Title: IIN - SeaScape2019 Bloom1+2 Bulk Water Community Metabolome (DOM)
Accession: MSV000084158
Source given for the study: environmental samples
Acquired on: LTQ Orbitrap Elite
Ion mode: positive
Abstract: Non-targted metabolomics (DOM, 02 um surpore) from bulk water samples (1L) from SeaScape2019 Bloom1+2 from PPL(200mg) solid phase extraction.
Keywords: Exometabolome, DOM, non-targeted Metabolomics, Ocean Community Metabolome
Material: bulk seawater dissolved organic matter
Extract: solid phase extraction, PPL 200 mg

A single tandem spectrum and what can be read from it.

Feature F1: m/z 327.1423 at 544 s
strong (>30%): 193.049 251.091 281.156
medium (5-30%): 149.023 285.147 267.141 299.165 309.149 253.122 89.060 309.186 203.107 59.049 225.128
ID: Ion C16H23O7+, likely [M+H]+ of C16H22O7; structure open. Likely class: Benzene and substituted derivatives. (p = 0.95).
Peak formulas, by exact mass: m/z 59.049 C3H7O+; m/z 89.060 C4H9O2+; m/z 149.023 C8H5O3+; m/z 193.049 C10H9O4+; m/z 203.107 C13H15O2+; m/z 251.091 C13H15O5+ loss of C3H8O2
